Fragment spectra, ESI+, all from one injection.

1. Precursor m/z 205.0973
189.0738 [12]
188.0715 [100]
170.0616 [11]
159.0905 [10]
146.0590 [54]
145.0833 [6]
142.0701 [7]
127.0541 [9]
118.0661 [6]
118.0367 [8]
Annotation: [M+H]+ of Tryptophan (C11H12N2O2); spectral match. NC(Cc1c[nH]c2ccccc12)C(=O)O Alternative with the same formula: O=C(O)CNCc1c[nH]c2ccccc12. It comes off at 119 s.
Fragment ions: 146.0590 C9H8NO+ (C2H5NO lost); 159.0905 C10H11N2+ (CH2O2 lost)

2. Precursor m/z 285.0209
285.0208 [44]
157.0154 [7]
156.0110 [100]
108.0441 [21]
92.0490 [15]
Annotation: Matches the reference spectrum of Sulfachloropyridazine. Formula C10H9ClN4O2S, ion [M+H]+, structure Nc1ccc(S(=O)(=O)Nc2ccc(Cl)nn2)cc1. Could also be Sulfaclozine (Nc1ccc(S(=O)(=O)Nc2cncc(Cl)n2)cc1). It comes off at 177 s.
Fragment ions: 92.0490 C6H6N+ (C4H4ClN3O2S lost); 108.0441 C6H6NO+ (C4H4ClN3OS lost); 156.0110 C6H6NO2S+ (C4H4ClN3 lost); 285.0208 precursor

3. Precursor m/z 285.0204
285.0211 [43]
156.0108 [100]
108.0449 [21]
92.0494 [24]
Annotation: [M+H]+, C10H9ClN4O2S, Nc1ccc(S(=O)(=O)Nc2ccc(Cl)nn2)cc1, Sulfachloropyridazine [level 2] Ambiguous: Sulfaclozine (Nc1ccc(S(=O)(=O)Nc2cncc(Cl)n2)cc1) fits too. It comes off at 179 s.
Fragment ions: 92.0494 C6H6N+ (C4H4ClN3O2S lost); 108.0449 C6H6NO+ (C4H4ClN3OS lost); 156.0108 C6H6NO2S+ (C4H4ClN3 lost); 285.0211 precursor

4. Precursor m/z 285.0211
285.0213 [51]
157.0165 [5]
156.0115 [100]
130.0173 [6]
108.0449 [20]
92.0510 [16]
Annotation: [M+H]+ of Sulfachloropyridazine (C10H9ClN4O2S); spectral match. Nc1ccc(S(=O)(=O)Nc2ccc(Cl)nn2)cc1 The spectrum does not separate it from Sulfaclozine (Nc1ccc(S(=O)(=O)Nc2cncc(Cl)n2)cc1). It comes off at 179 s.
Fragment ions: 108.0449 C6H6NO+ (C4H4ClN3OS lost); 156.0115 C6H6NO2S+ (C4H4ClN3 lost); 285.0213 precursor

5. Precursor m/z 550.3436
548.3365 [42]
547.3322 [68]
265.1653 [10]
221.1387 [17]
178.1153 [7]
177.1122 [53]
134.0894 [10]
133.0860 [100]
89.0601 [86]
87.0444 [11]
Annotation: Likely formula C23H48O13 ([M+NH4]+, ion C23H52NO13+). It comes off at 180 s.
Ranked candidates for C23H48O13 [M+NH4]+: OCCOCCOCCOCCOCCOCCOCCOCCOCCOCCOCCOCO (in silico), p=6%; OCCOCCOCCOCCOCCOCCOCCOCCOCCOCCOCC(O)CO (in silico), p=5%; not listed, p=89%
Fragment ions: 87.0444 C4H7O2+; 89.0601 C4H9O2+; 221.1387 C10H21O5+; 265.1653 C12H25O6+

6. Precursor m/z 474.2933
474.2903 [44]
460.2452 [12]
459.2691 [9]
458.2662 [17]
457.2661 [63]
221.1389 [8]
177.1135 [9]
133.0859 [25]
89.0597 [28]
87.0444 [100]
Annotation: Likely formula C20H40O11 ([M+NH4]+, ion C20H44NO11+). It comes off at 188 s.
Ranked candidates for C20H40O11 [M+NH4]+: CC(=O)OCCOCCOCCOCCOCCOCCOCCOCCOCCO (in silico), p=20%; not listed, p=80%
Fragment ions: 87.0444 C4H7O2+; 89.0597 C4H9O2+; 221.1389 C10H21O5+; 457.2661 C20H41O11+ (NH3 lost); 474.2903 precursor

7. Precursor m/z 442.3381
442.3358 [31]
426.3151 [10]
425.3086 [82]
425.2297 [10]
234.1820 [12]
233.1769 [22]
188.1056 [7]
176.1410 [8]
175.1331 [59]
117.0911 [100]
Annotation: The ion is C21H48NO8+. It comes off at 250 s.
Fragment ions: 117.0911 C6H13O2+; 175.1331 C9H19O3+; 188.1056 C12H14NO+; 233.1769 C15H23NO+•; 425.3086 C21H45O8+ (NH3 lost); 442.3358 precursor

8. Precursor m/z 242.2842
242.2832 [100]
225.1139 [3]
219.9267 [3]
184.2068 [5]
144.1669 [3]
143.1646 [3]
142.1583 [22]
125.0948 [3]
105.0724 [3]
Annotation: The ion is C16H36N+. It comes off at 270 s.
Fragment ions: 142.1583 C9H20N+ (C7H16 lost); 184.2068 C12H26N+ (C4H10 lost); 242.2832 precursor

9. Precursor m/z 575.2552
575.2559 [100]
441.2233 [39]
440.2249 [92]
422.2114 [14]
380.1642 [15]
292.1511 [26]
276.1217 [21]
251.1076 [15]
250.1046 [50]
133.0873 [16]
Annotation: [M+H]+ of C33H35FN2O6: para-Hydroxyatorvastatin, CC(C)c1c(C(=O)Nc2ccc(O)cc2)c(-c2ccccc2)c(-c2ccc(F)cc2)n1CCC(O)CC(O)CC(=O)O, or an isomer much like it. It comes off at 273 s.
Ranked candidates for C33H35FN2O6 [M+H]+: para-Hydroxyatorvastatin, CC(C)c1c(C(=O)Nc2ccc(O)cc2)c(-c2ccccc2)c(-c2ccc(F)cc2)n1CCC(O)CC(O)CC(=O)O, p=44%; ortho-Hydroxyatorvastatin, CC(C)c1c(C(=O)Nc2ccccc2O)c(-c2ccccc2)c(-c2ccc(F)cc2)n1CCC(O)CC(O)CC(=O)O, p=12%; not listed, p=44%
Fragment ions: 276.1217 C15H18NO4+; 441.2233 C30H30FO2+ (C3H6N2O4 lost); 575.2559 precursor

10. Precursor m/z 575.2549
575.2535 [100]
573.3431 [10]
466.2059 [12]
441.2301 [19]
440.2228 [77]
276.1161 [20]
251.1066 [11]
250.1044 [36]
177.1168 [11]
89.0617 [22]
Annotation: Likely formula C33H35FN2O6 ([M+H]+, ion C33H36FN2O6+). It comes off at 274 s.
Ranked candidates for C33H35FN2O6 [M+H]+: ortho-Hydroxyatorvastatin, CC(C)c1c(C(=O)Nc2ccccc2O)c(-c2ccccc2)c(-c2ccc(F)cc2)n1CCC(O)CC(O)CC(=O)O, p=21%; para-Hydroxyatorvastatin, CC(C)c1c(C(=O)Nc2ccc(O)cc2)c(-c2ccccc2)c(-c2ccc(F)cc2)n1CCC(O)CC(O)CC(=O)O, p=19%; CC(C)c1c(C(=O)Nc2cccc(O)c2)c(-c2ccccc2)c(-c2ccc(F)cc2)n1CCC(O)CC(O)CC(=O)O, p=6%; CC(C)c1c(C(=O)Nc2ccc(O)cc2)c(-c2ccccc2)c(-c2ccccc2F)n1CCC(O)CC(O)CC(=O)O, p=6%; not listed, p=48%
Fragment ions: 276.1161 C19H15FN+; 466.2059 C30H27FN2O2+•; 575.2535 precursor

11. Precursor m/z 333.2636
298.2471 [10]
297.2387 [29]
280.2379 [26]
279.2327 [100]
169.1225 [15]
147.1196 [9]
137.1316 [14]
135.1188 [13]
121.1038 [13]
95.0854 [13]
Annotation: Likely formula C18H36O5 ([M+H]+, ion C18H37O5+). It comes off at 291 s.
Ranked candidates for C18H36O5 [M+H]+: 10,11,12-trihydroxyoctadecanoic acid, CCCCCCC(O)C(O)C(O)CCCCCCCCC(=O)O, p=9%; 9,11,12-trihydroxyoctadecanoic acid, CCCCCCC(O)C(O)CC(O)CCCCCCCC(=O)O, p=4%; 9,10,12-trihydroxyoctadecanoic acid, CCCCCCC(O)CC(O)C(O)CCCCCCCC(=O)O, p=4%; Isophloionolic acid, O=C(O)CCCCCCCC(O)C(O)CCCCCCCCO, p=3%; not listed, p=80%
Fragment ions: 95.0854 C7H11+; 137.1316 C10H17+ (C8H20O5 lost); 169.1225 C10H17O2+ (C8H20O3 lost); 279.2327 C18H31O2+ (3 H2O lost)

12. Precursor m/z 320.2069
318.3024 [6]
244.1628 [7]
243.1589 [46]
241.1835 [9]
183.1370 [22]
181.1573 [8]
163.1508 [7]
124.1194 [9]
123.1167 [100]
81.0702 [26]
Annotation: Likely formula C15H26O6 ([M+NH4]+, ion C15H30NO6+). It comes off at 306 s.
Fragment ions: 81.0702 C6H9+; 123.1167 C9H15+ (C6H15NO6 lost); 181.1573 C12H21O+ (C3H9NO5 lost); 183.1370 C11H19O2+ (C4H11NO4 lost); 243.1589 C13H23O4+ (C2H7NO2 lost)

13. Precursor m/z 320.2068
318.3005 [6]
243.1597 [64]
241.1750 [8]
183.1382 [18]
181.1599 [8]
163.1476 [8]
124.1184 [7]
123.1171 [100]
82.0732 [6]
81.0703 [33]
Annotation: Likely formula C15H26O6 ([M+NH4]+, ion C15H30NO6+). It comes off at 307 s.
Fragment ions: 81.0703 C6H9+; 123.1171 C9H15+ (C6H15NO6 lost); 163.1476 C12H19+ (C3H11NO6 lost); 183.1382 C11H19O2+ (C4H11NO4 lost); 243.1597 C13H23O4+ (C2H7NO2 lost)

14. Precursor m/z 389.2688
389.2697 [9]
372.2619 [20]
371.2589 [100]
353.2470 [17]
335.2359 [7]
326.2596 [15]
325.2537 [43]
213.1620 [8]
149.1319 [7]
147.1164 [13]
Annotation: The ion is C24H37O4+. Likely class: Steroids and steroid derivatives. It comes off at 314 s.
Fragment ions: 147.1164 C11H15+; 149.1319 C11H17+; 213.1620 C16H21+ (C8H16O4 lost); 325.2537 C23H33O+ (CH2O2 + H2O lost); 335.2359 C24H31O+ (3 H2O lost); 353.2470 C24H33O2+ (2 H2O lost); 371.2589 C24H35O3+ (H2O lost); 389.2697 precursor

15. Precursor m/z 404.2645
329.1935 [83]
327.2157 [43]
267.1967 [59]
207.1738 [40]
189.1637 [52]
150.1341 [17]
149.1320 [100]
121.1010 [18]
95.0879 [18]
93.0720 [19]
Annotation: The ion is C20H38NO7+. It comes off at 317 s.
Fragment ions: 121.1010 C9H13+; 149.1320 C11H17+; 189.1637 C14H21+; 207.1738 C14H23O+ (C6H15NO6 lost); 267.1967 C19H25N+•; 327.2157 C18H31O5+ (C2H7NO2 lost); 329.1935 C17H29O6+ (C3H9NO lost)

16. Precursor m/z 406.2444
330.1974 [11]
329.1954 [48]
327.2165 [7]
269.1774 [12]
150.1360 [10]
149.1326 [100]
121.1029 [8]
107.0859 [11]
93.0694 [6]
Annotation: Likely formula C19H32O8 ([M+NH4]+, ion C19H36NO8+). It comes off at 320 s.
Fragment ions: 93.0694 C7H9+; 107.0859 C8H11+; 149.1326 C11H17+; 269.1774 C18H23NO+•; 327.2165 C18H31O5+ (CH5NO3 lost); 329.1954 C17H29O6+ (C2H7NO2 lost)

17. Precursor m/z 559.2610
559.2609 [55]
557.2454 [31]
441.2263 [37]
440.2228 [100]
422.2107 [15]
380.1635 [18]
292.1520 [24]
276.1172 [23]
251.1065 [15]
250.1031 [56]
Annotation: Likely formula C33H35FN2O5 ([M+H]+, ion C33H36FN2O5+). It comes off at 320 s.
Fragment ions: 250.1031 C17H13FN+; 276.1172 C19H15FN+; 292.1520 C16H22NO4+; 559.2609 precursor

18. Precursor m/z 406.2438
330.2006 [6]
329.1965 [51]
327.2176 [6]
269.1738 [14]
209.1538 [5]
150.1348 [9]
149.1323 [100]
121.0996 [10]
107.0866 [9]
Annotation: Likely formula C19H32O8 ([M+NH4]+, ion C19H36NO8+). It comes off at 322 s.
Fragment ions: 149.1323 C11H17+; 209.1538 C13H21O2+ (C6H15NO6 lost); 269.1738 C15H25O4+ (C4H11NO4 lost); 327.2176 C18H31O5+ (CH5NO3 lost); 329.1965 C17H29O6+ (C2H7NO2 lost)

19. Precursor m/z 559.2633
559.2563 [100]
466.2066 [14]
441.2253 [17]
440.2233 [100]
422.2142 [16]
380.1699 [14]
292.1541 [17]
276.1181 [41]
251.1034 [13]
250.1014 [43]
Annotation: Likely formula C33H35FN2O5 ([M+H]+, ion C33H36FN2O5+). It comes off at 322 s.
Fragment ions: 250.1014 C17H13FN+; 276.1181 C19H15FN+; 466.2066 C30H27FN2O2+•; 559.2563 precursor

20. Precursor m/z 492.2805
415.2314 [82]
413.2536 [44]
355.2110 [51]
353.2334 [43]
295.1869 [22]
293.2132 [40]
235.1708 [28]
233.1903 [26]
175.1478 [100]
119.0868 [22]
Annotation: The ion is C23H42NO10+. It comes off at 325 s.
Fragment ions: 175.1478 C13H19+; 233.1903 C16H25O+; 293.2132 C21H27N+•; 353.2334 C20H33O5+ (C3H9NO5 lost); 355.2110 C19H31O6+ (C4H11NO4 lost); 413.2536 C22H37O7+ (CH5NO3 lost); 415.2314 C21H35O8+ (C2H7NO2 lost)

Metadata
Species: Homo sapiens
Mass spectrometer: maXis impact HD
Preparation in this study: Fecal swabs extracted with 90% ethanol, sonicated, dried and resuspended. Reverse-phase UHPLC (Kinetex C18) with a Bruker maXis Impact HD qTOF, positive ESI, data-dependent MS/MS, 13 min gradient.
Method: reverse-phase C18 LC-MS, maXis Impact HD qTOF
Material: stool (fecal swab)
Extract: 90% ethanol-water
Title: American Gut Phase 1 - Metabolomics
Keywords: human, stool, fecal, metabolome
